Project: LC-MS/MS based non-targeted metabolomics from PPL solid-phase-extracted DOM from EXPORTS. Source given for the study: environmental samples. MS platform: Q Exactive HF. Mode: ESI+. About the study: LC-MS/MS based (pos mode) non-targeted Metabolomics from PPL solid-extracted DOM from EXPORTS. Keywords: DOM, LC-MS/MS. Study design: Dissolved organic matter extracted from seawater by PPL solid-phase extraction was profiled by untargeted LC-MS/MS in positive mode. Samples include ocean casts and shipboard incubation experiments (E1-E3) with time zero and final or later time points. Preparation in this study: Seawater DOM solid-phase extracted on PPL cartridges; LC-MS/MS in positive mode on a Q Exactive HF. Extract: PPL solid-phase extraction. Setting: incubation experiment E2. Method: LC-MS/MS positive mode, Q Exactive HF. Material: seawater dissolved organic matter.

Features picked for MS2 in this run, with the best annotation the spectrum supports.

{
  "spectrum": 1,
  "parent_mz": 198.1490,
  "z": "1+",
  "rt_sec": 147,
  "peaks": [[170.154,100,"C10H20NO+ (CO lost)"],[71.086,27,"C5H11+ (C6H9NO2 lost)"],[198.148,22,"C11H20NO2+ precursor"],[88.113,18,"C5H14N+ (C6H6O2 lost)"],[152.070,11],[85.065,7,"C5H9O+ (C6H11NO lost)"],[70.066,6,"C4H8N+ (C7H12O2 lost)"],[111.044,6,"C6H7O2+ (C5H13N lost)"],[83.050,6,"C5H7O+ (C6H13NO lost)"],[152.143,4,"C10H18N+ (CH2O2 lost)"],[110.060,4,"C6H8NO+ (C5H12O lost)"]]
}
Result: Composition C11H20NO2+; not identified further.

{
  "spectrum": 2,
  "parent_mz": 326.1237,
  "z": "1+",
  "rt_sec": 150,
  "peaks": [[74.097,100,"C4H12N+"],[308.111,21],[114.092,12,"C6H12NO+"],[100.113,12,"C6H14N+"],[290.103,11,"C15H16NO5+ (2 H2O lost)"],[262.108,10,"C14H16NO4+ (CH2O2 + H2O lost)"],[57.071,8,"C4H9+"],[248.093,8,"C13H14NO4+ (C2H6O3 lost)"],[220.097,7,"C12H14NO3+ (C3H6O4 lost)"],[138.091,6,"C8H12NO+ (C7H8O6 lost)"],[280.117,6],[266.137,6],[234.112,5],[183.089,5],[210.149,5,"C12H20NO2+ (C3O5 lost)"],[244.097,5,"C14H14NO3+ (CH6O4 lost)"],[218.118,5,"C13H16NO2+ (C2H4O5 lost)"],[206.082,5,"C11H12NO3+ (C4H8O4 lost)"]]
}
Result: Ion C15H20NO7+, likely [M+H]+ of C15H19NO7; structure open.

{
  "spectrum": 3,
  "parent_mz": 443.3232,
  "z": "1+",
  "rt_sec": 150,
  "peaks": [[100.113,100,"C6H14N+"],[443.323,86,"C22H43N4O5+ precursor"],[343.307,46],[182.118,34,"C10H16NO2+"],[209.165,26,"C12H21N2O+"],[100.040,17,"C4H6NO2+"],[425.312,14],[83.086,13,"C6H11+"],[210.149,11,"C12H20NO2+"],[227.176,10,"C12H23N2O2+"],[74.097,9,"C4H12N+"],[200.128,8,"C10H18NO3+"],[407.303,7,"C22H39N4O3+ (2 H2O lost)"],[182.154,6,"C11H20NO+"],[199.144,6,"C10H19N2O2+"],[117.139,5,"C6H17N2+"],[327.192,5,"C16H27N2O5+ (C6H16N2 lost)"],[55.055,5,"C4H7+"]]
}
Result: Ion C22H43N4O5+, likely [M+H]+ of C22H42N4O5; structure open. Likely class: Fatty Acyls.
Possible structures for C22H42N4O5 [M+H]+ (probability): 0.15 NCCCCCCNC(=O)CCCCC(=O)NCCCCCCNC(=O)CCC(=O)O (in silico) | 0.85 something else

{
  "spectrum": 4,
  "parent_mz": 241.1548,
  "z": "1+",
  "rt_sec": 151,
  "peaks": [[199.144,100,"C10H19N2O2+ (C2H2O lost)"],[100.113,76,"C6H14N+ (C6H7NO3 lost)"],[142.123,65,"C8H16NO+ (C4H5NO2 lost)"],[100.040,54,"C4H6NO2+ (C8H15NO lost)"],[83.086,40,"C6H11+ (C6H10N2O3 lost)"],[182.118,35,"C10H16NO2+ (C2H5NO lost)"],[72.045,32,"C3H6NO+ (C9H15NO2 lost)"],[241.155,32,"C12H21N2O3+ precursor"],[60.045,17,"C2H6NO+ (C10H15NO2 lost)"],[55.055,14,"C4H7+ (C8H14N2O3 lost)"],[114.092,10,"C6H12NO+ (C6H9NO2 lost)"],[224.128,10,"C12H18NO3+ (NH3 lost)"],[200.128,8,"C10H18NO3+ (C2H3N lost)"],[128.071,6,"C6H10NO2+ (C6H11NO lost)"],[96.081,5,"C6H10N+ (C6H11NO3 lost)"]]
}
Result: Composition C12H21N2O3+; not identified further.

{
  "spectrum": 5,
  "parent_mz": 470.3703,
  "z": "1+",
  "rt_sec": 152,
  "peaks": [[470.371,100,"C24H48N5O4+ precursor"],[100.113,81,"C6H14N+"],[210.149,40,"C12H20NO2+"],[209.165,32,"C12H21N2O+"],[453.344,17,"C24H45N4O4+ (NH3 lost)"],[182.154,13,"C11H20NO+"],[227.175,13],[343.307,11],[244.202,9],[128.071,9,"C6H10NO2+"],[83.086,6,"C6H11+"],[326.280,6,"C18H36N3O2+ (C6H12N2O2 lost)"],[226.192,6,"C12H24N3O+"],[74.097,5,"C4H12N+"],[336.228,5],[452.361,5,"C24H46N5O3+ (H2O lost)"],[435.332,4],[111.044,4,"C6H7O2+"]]
}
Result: Ion C24H48N5O4+, likely [M+H]+ of C24H47N5O4; structure open.

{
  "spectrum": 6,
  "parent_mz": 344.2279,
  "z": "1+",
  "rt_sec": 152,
  "peaks": [[89.060,100,"C4H9O2+ (*CCOCCO)"],[133.086,47,"C6H13O3+ (*CCOCCOCCO)"],[177.112,10,"C8H17O4+ (*CCOCCOCCOCCO)"],[327.201,5],[74.097,5]]
}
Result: heptaethylene glycol, OCCOCCOCCOCCOCCOCCOCCO; C14H30O8, [M+NH4]+. No standard was run. Likely class: Organooxygen compounds.
Possible structures for C14H30O8 [M+NH4]+ (probability): 0.95 heptaethylene glycol, OCCOCCOCCOCCOCCOCCOCCO | 0.05 something else

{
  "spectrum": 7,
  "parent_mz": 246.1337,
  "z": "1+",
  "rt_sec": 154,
  "peaks": [[114.092,100,"C6H12NO+ (C5H8O4 lost)"],[96.081,32,"C6H10N+ (C5H10O5 lost)"],[114.055,23,"C5H8NO2+ (C6H12O3 lost)"],[200.128,21,"C10H18NO3+ (CH2O2 lost)"],[210.113,21,"C11H16NO3+ (2 H2O lost)"],[228.123,17,"C11H18NO4+ (H2O lost)"],[182.118,12,"C10H16NO2+ (CH2O2 + H2O lost)"],[86.061,8,"C4H8NO+ (C7H12O4 lost)"],[69.071,7,"C5H9+ (C6H11NO5 lost)"],[97.065,7,"C6H9O+ (C5H11NO4 lost)"],[126.055,6,"C6H8NO2+ (C5H12O3 lost)"],[87.045,5,"C4H7O2+ (C7H13NO3 lost)"],[115.076,4,"C6H11O2+ (C5H9NO3 lost)"]]
}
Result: Ion C11H20NO5+, likely [M+H]+ of C11H19NO5; structure open. Likely class: Fatty Acyls.
Possible structures for C11H19NO5 [M+H]+ (probability): 0.19 6-(4-carboxybutanoylamino)hexanoic acid, O=C(O)CCCCCNC(=O)CCCC(=O)O (in silico) | 0.81 something else

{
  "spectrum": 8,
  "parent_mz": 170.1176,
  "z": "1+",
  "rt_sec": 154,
  "peaks": [[142.123,100,"C8H16NO+ (CO lost)"],[86.061,13,"C4H8NO+ (C5H8O lost)"],[170.118,11,"C9H16NO2+ precursor"],[60.082,8,"C3H10N+ (C6H6O2 lost)"],[124.112,6,"C8H14N+ (CH2O2 lost)"]]
}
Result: Composition C9H16NO2+; not identified further. Likely class: Fatty Acyls.

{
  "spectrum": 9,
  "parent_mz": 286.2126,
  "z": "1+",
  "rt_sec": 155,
  "peaks": [[142.123,100,"C8H16NO+ (C6H12N2O2 lost)"],[100.112,42,"C6H14N+ (C8H14N2O3 lost)"],[269.186,28,"C14H25N2O3+ (NH3 lost)"],[210.149,19,"C12H20NO2+ (C2H8N2O lost)"],[159.149,18,"C8H19N2O+ (C6H9NO2 lost)"],[72.045,18,"C3H6NO+"],[228.160,10,"C12H22NO3+ (C2H6N2 lost)"],[83.086,9,"C6H11+"],[128.071,7,"C6H10NO2+ (C8H18N2O lost)"],[60.045,7,"C2H6NO+"],[100.076,7,"C5H10NO+ (C9H18N2O2 lost)"],[182.154,5,"C11H20NO+ (C3H8N2O2 lost)"],[111.044,4,"C6H7O2+ (C8H21N3O lost)"],[286.213,4,"C14H28N3O3+ precursor"]]
}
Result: Composition C14H28N3O3+; not identified further.

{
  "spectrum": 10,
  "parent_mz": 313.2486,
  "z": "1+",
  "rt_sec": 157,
  "peaks": [[313.248,100,"C17H33N2O3+ precursor"],[100.113,55,"C6H14N+"],[168.175,13,"C11H22N+ (C6H11NO3 lost)"],[245.186,10,"C12H25N2O3+ (C5H8 lost)"],[209.165,7,"C12H21N2O+ (C5H12O2 lost)"],[185.201,7,"C11H25N2+ (C6H8O3 lost)"],[83.086,4,"C6H11+"],[210.149,4,"C12H20NO2+ (C5H13NO lost)"],[117.139,3,"C6H17N2+ (C11H16O3 lost)"],[227.176,2,"C12H23N2O2+ (C5H10O lost)"]]
}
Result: Ion C17H33N2O3+, likely [M+H]+ of C17H32N2O3; structure open. Likely class: Fatty Acyls.
Possible structures for C17H32N2O3 [M+H]+ (probability): 0.17 O=C(O)CCCCC(=O)NCCCCCCNC1CCCC1 (in silico) | 0.83 something else

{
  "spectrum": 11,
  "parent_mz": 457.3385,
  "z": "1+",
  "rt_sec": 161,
  "peaks": [[457.338,100,"C23H45N4O5+ precursor"],[100.113,83,"C6H14N+"],[196.133,31,"C11H18NO2+"],[209.165,19,"C12H21N2O+"],[439.328,15],[114.055,15,"C5H8NO2+"],[74.097,14,"C4H12N+"],[210.149,12,"C12H20NO2+"],[343.307,12,"C18H39N4O2+ (C5H6O3 lost)"],[227.176,8,"C12H23N2O2+"],[83.086,7,"C6H11+"],[421.318,6,"C23H41N4O3+ (2 H2O lost)"],[195.149,6,"C11H19N2O+"],[182.154,6,"C11H20NO+"],[213.160,5,"C11H21N2O2+"],[55.055,5,"C4H7+"],[231.171,4,"C11H23N2O3+"],[323.197,4]]
}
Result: Ion C23H45N4O5+, likely [M+H]+ of C23H44N4O5; structure open.

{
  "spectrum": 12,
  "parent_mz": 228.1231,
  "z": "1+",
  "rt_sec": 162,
  "peaks": [[86.061,100,"C4H8NO+ (C7H10O3 lost)"],[150.091,69,"C9H12NO+ (C2H6O3 lost)"],[178.086,45,"C10H12NO2+ (CH6O2 lost)"],[101.060,43,"C5H9O2+ (C6H9NO2 lost)"],[200.128,19,"C10H18NO3+ (CO lost)"],[152.107,11,"C9H14NO+ (C2H4O3 lost)"],[59.050,10,"C3H7O+ (C8H11NO3 lost)"],[111.044,6,"C6H7O2+ (C5H11NO2 lost)"],[100.112,5,"C6H14N+ (C5H4O4 lost)"],[168.102,5,"C9H14NO2+ (C2H4O2 lost)"],[83.050,5,"C5H7O+ (C6H11NO3 lost)"],[101.116,5]]
}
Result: Composition C11H18NO4+; not identified further.

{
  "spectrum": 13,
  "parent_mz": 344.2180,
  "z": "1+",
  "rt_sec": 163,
  "peaks": [[182.118,100,"C10H16NO2+ (C6H14N2O3 lost)"],[100.040,51,"C4H6NO2+"],[210.149,37,"C12H20NO2+ (C4H10N2O3 lost)"],[309.181,27],[100.113,25,"C6H14N+"],[200.128,23,"C10H18NO3+ (C6H12N2O2 lost)"],[327.191,23],[83.086,23,"C6H11+"],[182.154,21,"C11H20NO+ (C5H10N2O4 lost)"],[199.144,15,"C10H19N2O2+ (C6H11NO3 lost)"],[128.071,14,"C6H10NO2+"],[217.155,10,"C10H21N2O3+ (C6H9NO2 lost)"],[326.207,10],[111.044,10,"C6H7O2+"],[100.076,9,"C5H10NO+"],[55.055,6,"C4H7+"],[281.186,6],[117.139,5,"C6H17N2+"]]
}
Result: Ion C16H30N3O5+, likely [M+H]+ of C16H29N3O5; structure open.

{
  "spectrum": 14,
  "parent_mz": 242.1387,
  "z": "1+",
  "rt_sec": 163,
  "peaks": [[100.076,100,"C5H10NO+ (C7H10O3 lost)"],[115.076,23,"C6H11O2+ (C6H9NO2 lost)"],[192.102,22,"C11H14NO2+ (CH6O2 lost)"],[164.107,19,"C10H14NO+ (C2H6O3 lost)"],[214.144,13,"C11H20NO3+ (CO lost)"],[114.092,7,"C6H12NO+ (C6H8O3 lost)"],[55.055,7,"C4H7+ (C8H13NO4 lost)"],[73.065,5,"C4H9O+ (C8H11NO3 lost)"]]
}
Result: Composition C12H20NO4+; not identified further.

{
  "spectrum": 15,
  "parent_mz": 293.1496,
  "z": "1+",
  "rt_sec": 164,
  "peaks": [[293.150,100,"C15H21N2O4+ precursor"],[233.129,65,"C13H17N2O2+ (C2H4O2 lost)"],[275.138,37],[162.092,35,"C10H12NO+ (C5H9NO3 lost)"],[234.113,28,"C13H16NO3+ (C2H5NO lost)"],[201.091,27,"C13H13O2+ (C2H8N2O2 lost)"],[276.124,26,"C15H18NO4+ (NH3 lost)"],[173.096,24,"C12H13O+ (C3H8N2O3 lost)"],[247.099,23],[275.100,21],[159.080,21],[258.112,21],[229.086,19,"C14H13O3+ (CH8N2O lost)"],[131.086,18,"C10H11+ (C5H10N2O4 lost)"],[150.092,17,"C9H12NO+ (C6H9NO3 lost)"],[187.075,17,"C12H11O2+ (C3H10N2O2 lost)"],[145.102,17,"C11H13+ (C4H8N2O4 lost)"],[138.056,16,"C7H8NO2+ (C8H13NO2 lost)"]]
}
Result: Composition C15H21N2O4+; not identified further.

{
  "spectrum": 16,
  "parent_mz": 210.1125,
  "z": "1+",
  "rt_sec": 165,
  "peaks": [[178.086,100,"C10H12NO2+ (CH4O lost)"],[210.112,79,"C11H16NO3+ precursor"],[100.076,43,"C5H10NO+ (C6H6O2 lost)"],[182.154,36],[164.107,27,"C10H14NO+ (CH2O2 lost)"],[192.101,26],[122.060,13,"C7H8NO+ (C4H8O2 lost)"],[100.113,13],[55.055,12,"C4H7+ (C7H9NO3 lost)"],[182.117,12,"C10H16NO2+ (CO lost)"],[111.044,10,"C6H7O2+ (C5H9NO lost)"],[96.081,9,"C6H10N+ (C5H6O3 lost)"],[136.076,9,"C8H10NO+ (C3H6O2 lost)"],[82.066,9,"C5H8N+ (C6H8O3 lost)"],[83.086,8,"C6H11+ (C5H5NO3 lost)"],[150.092,8,"C9H12NO+ (C2H4O2 lost)"],[110.060,8,"C6H8NO+ (C5H8O2 lost)"],[98.060,7,"C5H8NO+ (C6H8O2 lost)"]]
}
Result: Composition C11H16NO3+; not identified further.

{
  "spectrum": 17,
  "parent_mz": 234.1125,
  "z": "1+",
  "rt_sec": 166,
  "peaks": [[234.113,100,"C13H16NO3+ precursor"],[190.087,5,"C11H12NO2+ (C2H4O lost)"],[206.118,3,"C12H16NO2+ (CO lost)"],[188.144,2],[202.123,2],[216.102,2,"C13H14NO2+ (H2O lost)"],[188.108,2,"C12H14NO+ (CH2O2 lost)"],[192.101,1],[210.078,1],[159.104,1,"C11H13N+•"],[162.092,1,"C10H12NO+ (C3H4O2 lost)"],[174.091,1],[206.082,1,"C11H12NO3+ (C2H4 lost)"],[216.139,1],[192.066,1,"C10H10NO3+ (C3H6 lost)"],[216.068,1],[136.075,1,"C8H10NO+ (C5H6O2 lost)"],[164.107,1,"C10H14NO+ (C3H2O2 lost)"]]
}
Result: Composition C13H16NO3+; not identified further.

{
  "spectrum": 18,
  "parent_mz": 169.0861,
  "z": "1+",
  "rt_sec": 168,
  "peaks": [[111.044,100,"C6H7O2+ (C3H6O lost)"],[127.076,58,"C7H11O2+ (C2H2O lost)"],[109.065,47,"C7H9O+ (C2H4O2 lost)"],[123.081,45,"C8H11O+ (CH2O2 lost)"],[169.088,36,"C9H13O3+ precursor"],[69.034,33,"C4H5O+ (C5H8O2 lost)"],[151.075,18,"C9H11O2+ (H2O lost)"],[99.081,16,"C6H11O+ (C3H2O2 lost)"],[81.070,12,"C6H9+ (C3H4O3 lost)"],[85.065,11,"C5H9O+ (C4H4O2 lost)"],[95.086,7,"C7H11+ (C2H2O3 lost)"],[141.091,5,"C8H13O2+ (CO lost)"],[123.044,4,"C7H7O2+ (C2H6O lost)"],[83.050,4,"C5H7O+ (C4H6O2 lost)"]]
}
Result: Composition C9H13O3+; not identified further.
Possible structures for C9H12O3 [M+H]+ (probability): 0.18 3-methyl-2-(3-oxobutyl)-2H-furan-5-one, CC(=O)CCC1OC(=O)C=C1C | 0.04 Epoxyoxophorone, CC1(C)CC(=O)C2OC2(C)C1=O | 0.03 2-(3-oxobutyl)cyclopentane-1,3-dione, CC(=O)CCC1C(=O)CCC1=O | 0.03 CC(=O)CCC1=C(C)COC1=O (in silico) | 0.72 something else

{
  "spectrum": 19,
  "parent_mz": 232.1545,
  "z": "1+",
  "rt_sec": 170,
  "peaks": [[101.060,100,"C5H9O2+ (C6H13NO2 lost)"],[86.097,85,"C5H12N+ (C6H10O4 lost)"],[72.081,68,"C4H10N+ (C7H12O4 lost)"],[200.128,60,"C10H18NO3+ (CH4O lost)"],[114.055,59,"C5H8NO2+ (C6H14O2 lost)"],[140.071,47],[115.039,44,"C5H7O3+ (C6H15NO lost)"],[86.061,42,"C4H8NO+ (C7H14O3 lost)"],[182.118,39,"C10H16NO2+ (CH6O2 lost)"],[129.055,34,"C6H9O3+ (C5H13NO lost)"],[172.133,33,"C9H18NO2+ (C2H4O2 lost)"],[168.065,28],[126.055,27,"C6H8NO2+ (C5H14O2 lost)"],[200.092,19],[98.060,15,"C5H8NO+ (C6H14O3 lost)"],[69.071,15,"C5H9+ (C6H13NO4 lost)"],[59.050,14,"C3H7O+ (C8H15NO3 lost)"],[104.107,12,"C5H14NO+ (C6H8O3 lost)"]]
}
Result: Composition C11H22NO4+; not identified further.

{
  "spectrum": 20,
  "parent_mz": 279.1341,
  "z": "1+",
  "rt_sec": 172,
  "peaks": [[279.134,100,"C14H19N2O4+ precursor"],[114.092,75,"C6H12NO+ (C8H7NO3 lost)"],[86.061,60,"C4H8NO+ (C10H11NO3 lost)"],[261.124,46,"C14H17N2O3+ (H2O lost)"],[209.165,20],[96.081,17,"C6H10N+ (C8H9NO4 lost)"],[173.096,16,"C12H13O+ (C2H6N2O3 lost)"],[262.105,16],[234.110,16],[159.080,15],[161.097,14,"C11H13O+ (C3H6N2O3 lost)"],[247.144,13],[120.081,13,"C8H10N+ (C6H9NO4 lost)"],[233.129,13,"C13H17N2O2+ (CH2O2 lost)"],[119.086,12,"C9H11+ (C5H8N2O4 lost)"],[187.112,12,"C13H15O+ (CH4N2O3 lost)"],[131.086,12,"C10H11+ (C4H8N2O4 lost)"],[233.120,12]]
}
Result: Composition C14H19N2O4+; not identified further.
